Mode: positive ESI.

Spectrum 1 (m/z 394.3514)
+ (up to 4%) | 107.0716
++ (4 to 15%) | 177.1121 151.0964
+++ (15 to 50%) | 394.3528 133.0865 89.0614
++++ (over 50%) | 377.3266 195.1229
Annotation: Likely formula C21H44O5 ([M+NH4]+, ion C21H48NO5+). Confidence 0.95. Elutes at 133 s.
Peak formulas, by exact mass: 151.0964 = C6H15O4+; 195.1229 = C8H19O5+ (C13H29N lost); 377.3266 = C21H45O5+ (NH3 lost); 394.3528 = C21H48NO5+ (precursor)
Candidates for C21H44O5 [M+NH4]+, with the chance of each: 2-[2-[2-(2-tridecoxyethoxy)ethoxy]ethoxy]ethanol, CCCCCCCCCCCCCOCCOCCOCCOCCO (0.26); 2-[2-[2-[2-(11-methyldodecoxy)ethoxy]ethoxy]ethoxy]ethanol, CC(C)CCCCCCCCCCOCCOCCOCCOCCO (0.03); something else (0.71)

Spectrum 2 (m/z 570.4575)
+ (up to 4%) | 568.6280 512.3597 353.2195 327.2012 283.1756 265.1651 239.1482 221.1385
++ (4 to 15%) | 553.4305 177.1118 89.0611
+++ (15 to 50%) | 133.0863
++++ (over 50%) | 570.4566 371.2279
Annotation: Likely formula C29H60O9 ([M+NH4]+, ion C29H64NO9+). Confidence 0.96. Elutes at 116 s.
Peak formulas, by exact mass: 89.0611 = C4H9O2+; 133.0863 = C6H13O3+; 177.1118 = C8H17O4+; 221.1385 = C10H21O5+; 283.1756 = C12H27O7+; 327.2012 = C14H31O8+; 371.2279 = C16H35O9+ (C13H29N lost); 553.4305 = C29H61O9+ (NH3 lost); 570.4566 = C29H64NO9+ (precursor)
Candidates for C29H60O9 [M+NH4]+, with the chance of each: CCCCCCCCCCCC(C)OCCOCCOCCOCCOCCOCCOCCOCCO (0.23); CCCCCCCCCCCCCOCCOCCOCCOCCOCCOCCOCCOCCO (0.06); CCCCCCC(CCCCCC)OCCOCCOCCOCCOCCOCCOCCOCCO (in silico) (0.03); something else (0.68)

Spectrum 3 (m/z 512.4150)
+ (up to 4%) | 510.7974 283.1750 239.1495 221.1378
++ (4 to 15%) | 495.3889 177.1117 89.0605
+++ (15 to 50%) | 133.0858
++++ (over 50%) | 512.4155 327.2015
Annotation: Likely formula C26H54O8 ([M+NH4]+, ion C26H58NO8+). Confidence 0.97. Elutes at 97 s.
Peak formulas, by exact mass: 89.0605 = C4H9O2+; 133.0858 = C6H13O3+; 177.1117 = C8H17O4+; 327.2015 = C14H31O8+ (C12H27N lost); 495.3889 = C26H55O8+ (NH3 lost); 512.4155 = C26H58NO8+ (precursor)
Candidates for C26H54O8 [M+NH4]+, with the chance of each: Dodecylheptaglycol, CCCCCCCCCCCCOCCOCCOCCOCCOCCOCCOCCO (0.18); CCCCCCCCCCC(C)OCCOCCOCCOCCOCCOCCOCCO (in silico) (0.07); CCCCCCCC(CCCC)OCCOCCOCCOCCOCCOCCOCCO (0.06); something else (0.69)

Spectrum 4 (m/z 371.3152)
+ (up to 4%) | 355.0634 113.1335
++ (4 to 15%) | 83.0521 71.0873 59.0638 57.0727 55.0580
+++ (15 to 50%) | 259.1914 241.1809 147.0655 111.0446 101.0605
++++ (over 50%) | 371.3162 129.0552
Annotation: Composition C22H43O4+; not identified further. Confidence 1.00. Elutes at 211 s.
Peak formulas, by exact mass: 101.0605 = C5H9O2+; 111.0446 = C6H7O2+; 129.0552 = C6H9O3+; 147.0655 = C6H11O4+; 241.1809 = C14H25O3+ (C8H18O lost); 259.1914 = C14H27O4+ (C8H16 lost); 371.3162 = C22H43O4+ (precursor)

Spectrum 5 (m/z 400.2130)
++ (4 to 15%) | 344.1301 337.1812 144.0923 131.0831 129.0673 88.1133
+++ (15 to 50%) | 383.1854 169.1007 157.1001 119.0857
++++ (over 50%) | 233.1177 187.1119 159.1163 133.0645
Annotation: Likely formula C23H26O5 ([M+NH4]+, ion C23H30NO5+). Confidence 0.92. Elutes at 61 s.
Peak formulas, by exact mass: 119.0857 = C9H11+; 133.0645 = C9H9O+; 157.1001 = C12H13+; 159.1163 = C12H15+; 169.1007 = C13H13+; 187.1119 = C13H15O+; 233.1177 = C14H17O3+ (C9H13NO2 lost); 337.1812 = C22H25O3+ (CH5NO2 lost); 383.1854 = C23H27O5+ (NH3 lost)

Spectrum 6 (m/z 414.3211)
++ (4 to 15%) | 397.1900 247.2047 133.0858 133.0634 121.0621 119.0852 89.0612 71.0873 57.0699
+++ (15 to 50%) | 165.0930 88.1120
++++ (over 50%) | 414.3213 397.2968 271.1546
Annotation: Likely formula C23H40O5 ([M+NH4]+, ion C23H44NO5+). Confidence 0.94. Elutes at 94 s.
Peak formulas, by exact mass: 57.0699 = C4H9+; 119.0852 = C9H11+; 271.1546 = C14H23O5+ (C9H21N lost); 397.2968 = C23H41O5+ (NH3 lost); 414.3213 = C23H44NO5+ (precursor)
Candidates for C23H40O5 [M+NH4]+, with the chance of each: CCCCCCC(C)(C)c1ccc(OCCOCCOCCOCCO)cc1 (0.31); nonoxynol 4, CCCCCCCCCc1ccc(OCCOCCOCCOCCO)cc1 (0.18); CC(C)CCCCCCc1ccc(OCCOCCOCCOCCO)cc1 (0.05); CCCCCC(C)(CC)c1ccc(OCCOCCOCCOCCO)cc1 (0.03); something else (0.43)

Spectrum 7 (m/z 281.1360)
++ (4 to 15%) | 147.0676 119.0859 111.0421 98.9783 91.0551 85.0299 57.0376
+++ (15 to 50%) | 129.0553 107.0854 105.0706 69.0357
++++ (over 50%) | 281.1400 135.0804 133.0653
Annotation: Composition C15H21O5+; not identified further. Confidence 0.99. Elutes at 45 s.
Peak formulas, by exact mass: 91.0551 = C7H7+ (C8H14O5 lost); 105.0706 = C8H9+ (C7H12O5 lost); 107.0854 = C8H11+ (C7H10O5 lost); 119.0859 = C9H11+ (C6H10O5 lost); 129.0553 = C6H9O3+ (C9H12O2 lost); 133.0653 = C9H9O+ (C6H12O4 lost); 135.0804 = C9H11O+ (C6H10O4 lost); 281.1400 = C15H21O5+ (precursor)

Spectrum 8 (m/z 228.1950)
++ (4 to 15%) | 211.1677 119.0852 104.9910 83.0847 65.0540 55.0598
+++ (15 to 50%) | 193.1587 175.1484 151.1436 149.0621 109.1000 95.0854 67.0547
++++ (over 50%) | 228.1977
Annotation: Composition C13H26NO2+; not identified further. Confidence 0.99. Elutes at 94 s.
Peak formulas, by exact mass: 67.0547 = C5H7+ (C8H19NO2 lost); 83.0847 = C6H11+ (C7H15NO2 lost); 95.0854 = C7H11+ (C6H15NO2 lost); 119.0852 = C9H11+ (C4H15NO2 lost); 175.1484 = C13H19+ (2 H2O + NH3 lost); 193.1587 = C13H21O+ (H2O + NH3 lost); 228.1977 = C13H26NO2+ (precursor)

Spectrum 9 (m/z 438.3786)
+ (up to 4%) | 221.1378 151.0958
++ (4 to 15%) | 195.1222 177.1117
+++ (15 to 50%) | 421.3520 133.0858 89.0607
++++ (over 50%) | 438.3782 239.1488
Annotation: Likely formula C23H48O6 ([M+NH4]+, ion C23H52NO6+). Class: Organooxygen compounds. Confidence 0.98. Elutes at 130 s.
Peak formulas, by exact mass: 195.1222 = C8H19O5+; 239.1488 = C10H23O6+ (C13H29N lost); 421.3520 = C23H49O6+ (NH3 lost); 438.3782 = C23H52NO6+ (precursor)
Candidates for C23H48O6 [M+NH4]+, with the chance of each: 2-[2-[2-[2-(2-tridecoxyethoxy)ethoxy]ethoxy]ethoxy]ethanol, CCCCCCCCCCCCCOCCOCCOCCOCCOCCO (0.20); CCCCCCCCCCCC(C)OCCOCCOCCOCCOCCO (in silico) (0.08); CC(C)CC(C)CCCC(C)CCOCCOCCOCCOCCOCCO (0.03); something else (0.69)

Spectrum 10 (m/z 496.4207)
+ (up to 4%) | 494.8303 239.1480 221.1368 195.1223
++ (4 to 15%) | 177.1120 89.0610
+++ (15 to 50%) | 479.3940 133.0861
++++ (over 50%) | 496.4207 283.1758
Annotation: Likely formula C26H54O7 ([M+NH4]+, ion C26H58NO7+). Confidence 0.99. Elutes at 148 s.
Peak formulas, by exact mass: 283.1758 = C12H27O7+; 479.3940 = C26H55O7+ (NH3 lost); 496.4207 = C26H58NO7+ (precursor)
Candidates for C26H54O7 [M+NH4]+, with the chance of each: 3,6,9,12,15,18-Hexaoxadotriacontan-1-ol, CCCCCCCCCCCCCCOCCOCCOCCOCCOCCOCCO (0.30); CCCCCCCCCCCCC(C)OCCOCCOCCOCCOCCOCCO (in silico) (0.07); something else (0.63)

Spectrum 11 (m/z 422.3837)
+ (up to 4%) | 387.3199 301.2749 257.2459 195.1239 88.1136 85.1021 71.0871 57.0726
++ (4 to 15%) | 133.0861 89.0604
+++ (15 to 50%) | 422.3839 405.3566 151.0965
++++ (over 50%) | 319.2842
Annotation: Likely formula C23H48O5 ([M+NH4]+, ion C23H52NO5+). Confidence 0.97. Elutes at 173 s.
Peak formulas, by exact mass: 151.0965 = C6H15O4+; 319.2842 = C18H39O4+ (C5H13NO lost); 405.3566 = C23H49O5+ (NH3 lost); 422.3839 = C23H52NO5+ (precursor)

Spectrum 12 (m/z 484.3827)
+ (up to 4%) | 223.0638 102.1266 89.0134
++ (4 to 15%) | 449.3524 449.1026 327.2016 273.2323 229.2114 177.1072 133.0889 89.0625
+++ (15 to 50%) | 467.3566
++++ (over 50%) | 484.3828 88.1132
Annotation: Composition C24H54NO8+; not identified further. Confidence 0.97. Elutes at 72 s.
Peak formulas, by exact mass: 327.2016 = C14H31O8+ (C10H23N lost); 467.3566 = C24H51O8+ (NH3 lost); 484.3828 = C24H54NO8+ (precursor)

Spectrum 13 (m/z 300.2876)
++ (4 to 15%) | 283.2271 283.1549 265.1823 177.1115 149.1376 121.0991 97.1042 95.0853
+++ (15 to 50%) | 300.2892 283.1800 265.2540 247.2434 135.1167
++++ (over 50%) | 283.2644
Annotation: Composition C18H38NO2+; not identified further. Confidence 1.00. Elutes at 201 s.
Peak formulas, by exact mass: 95.0853 = C7H11+; 135.1167 = C10H15+ (C8H23NO2 lost); 247.2434 = C18H31+ (2 H2O + NH3 lost); 265.2540 = C18H33O+ (H2O + NH3 lost); 283.2644 = C18H35O2+ (NH3 lost); 300.2892 = C18H38NO2+ (precursor)

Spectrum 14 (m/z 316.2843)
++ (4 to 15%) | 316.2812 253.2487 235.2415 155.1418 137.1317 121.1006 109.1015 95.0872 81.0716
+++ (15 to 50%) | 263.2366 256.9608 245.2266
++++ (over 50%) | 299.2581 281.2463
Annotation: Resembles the [M+NH4]+ spectrum of Nephromopsic acid (CCCCCCCCCCCCCC1OC(=O)C(C)C1C(=O)O, m/z 344.2795); the precursor differs by -CO. So [M+NH4]+ of C18H34O3. The scaffold is a hypothesis. Elutes at 69 s.
Peak formulas, by exact mass: 109.1015 = C8H13+; 121.1006 = C9H13+ (C9H25NO3 lost); 137.1317 = C10H17+ (C8H21NO3 lost); 235.2415 = C17H31+ (CH7NO3 lost); 245.2266 = C18H29+ (H9NO3 lost); 263.2366 = C18H31O+ (2 H2O + NH3 lost); 281.2463 = C18H33O2+ (H2O + NH3 lost); 299.2581 = C18H35O3+ (NH3 lost)

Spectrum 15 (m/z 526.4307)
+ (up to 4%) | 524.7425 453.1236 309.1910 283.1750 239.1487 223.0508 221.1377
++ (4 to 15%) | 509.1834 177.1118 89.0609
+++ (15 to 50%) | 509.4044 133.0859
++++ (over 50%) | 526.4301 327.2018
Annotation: Likely formula C27H56O8 ([M+NH4]+, ion C27H60NO8+). Class: Organooxygen compounds. Confidence 0.92. Elutes at 122 s.
Peak formulas, by exact mass: 283.1750 = C12H27O7+; 327.2018 = C14H31O8+ (C13H29N lost); 509.4044 = C27H57O8+ (NH3 lost); 526.4301 = C27H60NO8+ (precursor)

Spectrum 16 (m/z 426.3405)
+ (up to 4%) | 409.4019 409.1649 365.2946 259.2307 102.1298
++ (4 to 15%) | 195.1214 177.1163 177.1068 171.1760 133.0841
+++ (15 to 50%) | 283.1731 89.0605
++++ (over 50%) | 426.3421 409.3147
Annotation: Likely formula C21H44O7 ([M+NH4]+, ion C21H48NO7+). Class: Organooxygen compounds. Confidence 0.90. Elutes at 56 s.
Peak formulas, by exact mass: 89.0605 = C4H9O2+; 195.1214 = C8H19O5+; 409.3147 = C21H45O7+ (NH3 lost); 426.3421 = C21H48NO7+ (precursor)
Candidates for C21H44O7 [M+NH4]+, with the chance of each: CCCCCCCCCOCCOCCOCCOCCOCCOCCO (0.45); something else (0.55)

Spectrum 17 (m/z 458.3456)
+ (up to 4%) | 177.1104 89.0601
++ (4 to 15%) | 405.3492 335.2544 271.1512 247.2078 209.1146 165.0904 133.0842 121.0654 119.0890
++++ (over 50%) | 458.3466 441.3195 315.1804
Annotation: Likely formula C25H44O6 ([M+NH4]+, ion C25H48NO6+). Class: Benzene and substituted derivatives. Confidence 0.98. Elutes at 92 s.
Peak formulas, by exact mass: 121.0654 = C8H9O+; 165.0904 = C10H13O2+; 247.2078 = C17H27O+; 315.1804 = C16H27O6+ (C9H21N lost); 441.3195 = C25H45O6+ (NH3 lost); 458.3466 = C25H48NO6+ (precursor)
Candidates for C25H44O6 [M+NH4]+, with the chance of each: CCCCCCC(C)(C)c1ccc(OCCOCCOCCOCCOCCO)cc1 (0.50); CCCCCCCCCc1ccc(OCCOCCOCCOCCOCCO)cc1 (0.06); CCC(C)CCC(CC)c1ccc(OCCOCCOCCOCCOCCO)cc1 (0.04); CCCCCC(C)(CC)c1ccc(OCCOCCOCCOCCOCCO)cc1 (0.04); something else (0.36)

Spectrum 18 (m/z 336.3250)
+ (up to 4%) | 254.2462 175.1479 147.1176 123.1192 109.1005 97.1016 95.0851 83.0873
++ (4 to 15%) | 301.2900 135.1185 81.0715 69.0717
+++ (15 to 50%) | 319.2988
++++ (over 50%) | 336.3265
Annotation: Composition C22H42NO+; not identified further. Confidence 0.99. Elutes at 232 s.
Peak formulas, by exact mass: 95.0851 = C7H11+; 97.1016 = C7H13+; 109.1005 = C8H13+; 147.1176 = C11H15+ (C11H27NO lost); 175.1479 = C13H19+ (C9H23NO lost); 254.2462 = C16H32NO+ (C6H10 lost); 301.2900 = C22H37+ (H2O + NH3 lost); 319.2988 = C22H39O+ (NH3 lost); 336.3265 = C22H42NO+ (precursor)

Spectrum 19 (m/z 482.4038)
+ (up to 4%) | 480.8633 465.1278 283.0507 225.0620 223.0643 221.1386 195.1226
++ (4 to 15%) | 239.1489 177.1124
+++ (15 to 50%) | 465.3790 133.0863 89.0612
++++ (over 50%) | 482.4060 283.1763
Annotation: Likely formula C25H52O7 ([M+NH4]+, ion C25H56NO7+). Confidence 0.94. Elutes at 126 s.
Peak formulas, by exact mass: 239.1489 = C10H23O6+; 283.1763 = C12H27O7+ (C13H29N lost); 465.3790 = C25H53O7+ (NH3 lost); 482.4060 = C25H56NO7+ (precursor)
Candidates for C25H52O7 [M+NH4]+, with the chance of each: CCCCCCCCCCCCCOCCOCCOCCOCCOCCOCCO (0.22); CCCCCCCCCCCC(C)OCCOCCOCCOCCOCCOCCO (in silico) (0.10); something else (0.68)

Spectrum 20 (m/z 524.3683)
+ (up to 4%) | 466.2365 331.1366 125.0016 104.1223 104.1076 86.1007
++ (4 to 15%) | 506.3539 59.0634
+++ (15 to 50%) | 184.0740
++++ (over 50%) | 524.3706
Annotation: Level 3: LPC 18:0 | C26H54NO7P | [M+H]+. The spectrum gives chain length, not branching or attachment site. Elutes at 144 s.
Peak formulas, by exact mass: 104.1076 = C5H14NO+; 184.0740 = C5H15NO4P+; 524.3706 = C26H55NO7P+ (precursor)

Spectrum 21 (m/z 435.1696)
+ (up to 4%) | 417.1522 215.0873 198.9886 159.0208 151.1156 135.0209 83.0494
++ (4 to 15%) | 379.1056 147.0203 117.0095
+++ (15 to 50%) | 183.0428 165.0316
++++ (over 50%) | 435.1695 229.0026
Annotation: Likely formula C19H32O7P2 ([M+H]+, ion C19H33O7P2+). Confidence 0.95. Elutes at 117 s.
Peak formulas, by exact mass: 83.0494 = C5H7O+; 135.0209 = C4H8O3P+; 147.0203 = C5H8O3P+; 159.0208 = C6H8O3P+; 165.0316 = C5H10O4P+; 229.0026 = C5H11O6P2+; 379.1056 = C15H25O7P2+ (C4H8 lost); 435.1695 = C19H33O7P2+ (precursor)
Candidates for C19H32O7P2 [M+H]+, with the chance of each: CC(C)(C)c1ccc(OP2OCC(CO)(COP(O)O)CO2)c(C(C)(C)C)c1 (in silico) (0.20); something else (0.80)

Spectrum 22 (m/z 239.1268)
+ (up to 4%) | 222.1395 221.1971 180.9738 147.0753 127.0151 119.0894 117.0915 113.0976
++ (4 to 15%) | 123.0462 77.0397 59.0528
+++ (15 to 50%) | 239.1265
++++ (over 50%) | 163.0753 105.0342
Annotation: Likely formula C13H18O4 ([M+H]+, ion C13H19O4+). Confidence 0.96. Elutes at 32 s.
Peak formulas, by exact mass: 77.0397 = C6H5+ (C7H14O4 lost); 105.0342 = C7H5O+ (C6H14O3 lost); 163.0753 = C10H11O2+ (C3H8O2 lost); 239.1265 = C13H19O4+ (precursor)
Candidates for C13H18O4 [M+H]+, with the chance of each: 1-(2-hydroxypropoxy)propan-2-yl benzoate, CC(O)COCC(C)OC(=O)c1ccccc1 (0.30); 3-(3-hydroxypropoxy)propyl benzoate, O=C(OCCCOCCCO)c1ccccc1 (0.12); 2-(2-hydroxypropoxy)propyl benzoate, CC(O)COC(C)COC(=O)c1ccccc1 (0.06); 1-(1-hydroxypropan-2-yloxy)propan-2-yl benzoate, CC(CO)OCC(C)OC(=O)c1ccccc1 (0.06); 2-(1-hydroxypropan-2-yloxy)propyl benzoate, CC(CO)OC(C)COC(=O)c1ccccc1 (0.03); something else (0.43)

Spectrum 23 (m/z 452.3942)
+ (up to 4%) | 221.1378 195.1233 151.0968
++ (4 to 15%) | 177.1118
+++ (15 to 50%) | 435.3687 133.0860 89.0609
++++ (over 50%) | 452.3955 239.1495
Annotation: Likely formula C24H50O6 ([M+NH4]+, ion C24H54NO6+). Class: Organooxygen compounds. Confidence 0.98. Elutes at 153 s.
Peak formulas, by exact mass: 239.1495 = C10H23O6+; 435.3687 = C24H51O6+ (NH3 lost); 452.3955 = C24H54NO6+ (precursor)
Candidates for C24H50O6 [M+NH4]+, with the chance of each: CCCCCCCCCCCCCCOCCOCCOCCOCCOCCO (0.43); CCCCCCCCCCCCC(C)OCCOCCOCCOCCOCCO (in silico) (0.05); something else (0.52)

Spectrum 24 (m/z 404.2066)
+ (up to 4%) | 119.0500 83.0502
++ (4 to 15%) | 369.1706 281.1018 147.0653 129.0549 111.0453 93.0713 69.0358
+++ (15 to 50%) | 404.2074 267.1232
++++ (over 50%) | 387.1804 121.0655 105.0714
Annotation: Likely formula C22H26O6 ([M+NH4]+, ion C22H30NO6+). Confidence 0.99. Elutes at 31 s.
Peak formulas, by exact mass: 93.0713 = C7H9+; 111.0453 = C6H7O2+; 121.0655 = C8H9O+; 129.0549 = C6H9O3+; 147.0653 = C6H11O4+; 267.1232 = C14H19O5+ (C8H11NO lost); 281.1018 = C14H17O6+ (C8H13N lost); 369.1706 = C22H25O5+ (H2O + NH3 lost); 387.1804 = C22H27O6+ (NH3 lost); 404.2074 = C22H30NO6+ (precursor)
Candidates for C22H26O6 [M+NH4]+, with the chance of each: Cc1ccc(C2OC3COC(c4ccc(C)cc4)OC3C(C(O)CO)O2)cc1 (0.47); Cc1cccc(C2OC3COC(c4cccc(C)c4)OC3C(C(O)CO)O2)c1 (0.06); Cc1ccccc1C1OC2COC(c3ccccc3C)OC2C(C(O)CO)O1 (0.05); Cc1ccc(C2OCC(C3OC(c4ccc(C)cc4)OC3C(O)CO)O2)cc1 (0.04); something else (0.38)

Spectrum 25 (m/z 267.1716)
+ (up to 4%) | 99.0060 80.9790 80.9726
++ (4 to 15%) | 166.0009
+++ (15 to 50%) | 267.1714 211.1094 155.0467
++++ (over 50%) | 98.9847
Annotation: [M+H]+ of C12H27O4P: Tributyl phosphate, CCCCOP(=O)(OCCCC)OCCCC. Confidence 0.92. Elutes at 71 s.
Peak formulas, by exact mass: 98.9847 = H4O4P+ (C12H24 lost); 155.0467 = C4H12O4P+ (C8H16 lost); 211.1094 = C8H20O4P+ from *OP(=O)(OCCCC)OCCCC; 267.1714 = C12H28O4P+ (precursor)
Candidates for C12H27O4P [M+H]+, with the chance of each: Tributyl phosphate, CCCCOP(=O)(OCCCC)OCCCC (0.92); something else (0.08)

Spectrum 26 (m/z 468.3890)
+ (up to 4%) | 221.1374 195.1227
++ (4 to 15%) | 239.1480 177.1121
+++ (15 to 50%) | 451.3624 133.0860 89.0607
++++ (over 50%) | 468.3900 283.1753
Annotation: Likely formula C24H50O7 ([M+NH4]+, ion C24H54NO7+). Confidence 0.98. Elutes at 102 s.
Peak formulas, by exact mass: 239.1480 = C10H23O6+; 283.1753 = C12H27O7+ (C12H27N lost); 451.3624 = C24H51O7+ (NH3 lost); 468.3900 = C24H54NO7+ (precursor)
Candidates for C24H50O7 [M+NH4]+, with the chance of each: Hexaethylene glycol monododecyl ether, CCCCCCCCCCCCOCCOCCOCCOCCOCCOCCO (0.45); CCCCCCCCCCC(C)OCCOCCOCCOCCOCCOCCO (in silico) (0.04); CCCCCCCC(CCCC)OCCOCCOCCOCCOCCOCCO (0.03); something else (0.48)

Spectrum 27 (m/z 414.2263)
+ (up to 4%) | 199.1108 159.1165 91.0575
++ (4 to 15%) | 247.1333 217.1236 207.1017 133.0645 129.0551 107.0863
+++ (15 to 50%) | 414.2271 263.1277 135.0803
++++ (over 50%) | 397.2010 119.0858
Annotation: Composition C24H32NO5+; not identified further. Confidence 0.99. Elutes at 56 s.
Peak formulas, by exact mass: 107.0863 = C8H11+; 119.0858 = C9H11+; 129.0551 = C6H9O3+; 133.0645 = C9H9O+; 135.0803 = C9H11O+; 207.1017 = C12H15O3+; 217.1236 = C14H17O2+ (C10H15NO3 lost); 247.1333 = C15H19O3+ (C9H13NO2 lost); 263.1277 = C15H19O4+ (C9H13NO lost); 397.2010 = C24H29O5+ (NH3 lost); 414.2271 = C24H32NO5+ (precursor)

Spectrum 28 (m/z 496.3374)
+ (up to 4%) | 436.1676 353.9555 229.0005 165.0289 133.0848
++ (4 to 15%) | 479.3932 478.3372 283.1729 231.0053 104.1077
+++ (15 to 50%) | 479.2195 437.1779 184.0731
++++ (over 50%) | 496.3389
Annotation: [M+H]+ of LPC 16:0, C24H50NO7P (rule-based lipid annotation). Elutes at 97 s.
Peak formulas, by exact mass: 104.1077 = C5H14NO+; 184.0731 = C5H15NO4P+; 496.3389 = C24H51NO7P+ (precursor)

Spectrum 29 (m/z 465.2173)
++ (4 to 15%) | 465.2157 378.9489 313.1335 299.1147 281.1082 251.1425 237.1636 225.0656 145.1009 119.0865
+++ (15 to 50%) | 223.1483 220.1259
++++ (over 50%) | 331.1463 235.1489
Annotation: Not annotated. Elutes at 146 s.

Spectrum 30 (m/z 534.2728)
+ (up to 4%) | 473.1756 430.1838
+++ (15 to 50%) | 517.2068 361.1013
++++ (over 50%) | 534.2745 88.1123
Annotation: Not annotated. Elutes at 92 s.

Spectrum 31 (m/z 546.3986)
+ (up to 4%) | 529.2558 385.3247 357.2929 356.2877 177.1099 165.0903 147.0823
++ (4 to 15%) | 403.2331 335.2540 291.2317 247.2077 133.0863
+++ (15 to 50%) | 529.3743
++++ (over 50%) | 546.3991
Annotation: Likely formula C29H52O8 ([M+NH4]+, ion C29H56NO8+). Class: Benzene and substituted derivatives. Confidence 0.96. Elutes at 88 s.
Peak formulas, by exact mass: 165.0903 = C10H13O2+; 247.2077 = C17H27O+; 291.2317 = C19H31O2+; 403.2331 = C20H35O8+ (C9H21N lost); 529.3743 = C29H53O8+ (NH3 lost); 546.3991 = C29H56NO8+ (precursor)
Candidates for C29H52O8 [M+NH4]+, with the chance of each: CCCCCCC(C)(C)c1ccc(OCCOCCOCCOCCOCCOCCOCCO)cc1 (0.31); CCCCCCCCCc1ccc(OCCOCCOCCOCCOCCOCCOCCO)cc1 (0.15); CCC(C)CCC(CC)c1ccc(OCCOCCOCCOCCOCCOCCOCCO)cc1 (0.05); CC(C)CCCCCCc1ccc(OCCOCCOCCOCCOCCOCCOCCO)cc1 (0.04); something else (0.45)

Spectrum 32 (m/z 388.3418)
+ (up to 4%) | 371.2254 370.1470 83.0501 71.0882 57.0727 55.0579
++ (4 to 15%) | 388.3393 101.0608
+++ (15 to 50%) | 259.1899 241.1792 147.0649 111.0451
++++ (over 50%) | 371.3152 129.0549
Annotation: Composition C22H46NO4+; not identified further. Class: Fatty Acyls. Confidence 1.00. Elutes at 212 s.
Peak formulas, by exact mass: 101.0608 = C5H9O2+; 111.0451 = C6H7O2+; 129.0549 = C6H9O3+; 147.0649 = C6H11O4+; 259.1899 = C14H27O4+ (C8H19N lost); 371.3152 = C22H43O4+ (NH3 lost); 388.3393 = C22H46NO4+ (precursor)

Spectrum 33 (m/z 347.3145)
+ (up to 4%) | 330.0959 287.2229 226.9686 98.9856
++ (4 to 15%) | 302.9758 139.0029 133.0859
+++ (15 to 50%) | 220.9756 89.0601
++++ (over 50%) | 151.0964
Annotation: Likely formula C20H42O4 ([M+H]+, ion C20H43O4+). Confidence 0.96. Elutes at 162 s.
Peak formulas, by exact mass: 151.0964 = C6H15O4+ (C14H28 lost)
Candidates for C20H42O4 [M+H]+, with the chance of each: 2-[2-(2-tetradecoxyethoxy)ethoxy]ethanol, CCCCCCCCCCCCCCOCCOCCOCCO (0.46); 2-[2-(2-tetradecan-2-yloxyethoxy)ethoxy]ethanol, CCCCCCCCCCCCC(C)OCCOCCOCCO (0.06); something else (0.48)

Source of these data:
Study design: Human vitreous was collected during surgery from patients with different eye diseases and profiled for amino acids and lipids. The design compares diagnosis groups: epiretinal membrane, proliferative diabetic retinopathy and retinal detachment. No treatments were applied.
This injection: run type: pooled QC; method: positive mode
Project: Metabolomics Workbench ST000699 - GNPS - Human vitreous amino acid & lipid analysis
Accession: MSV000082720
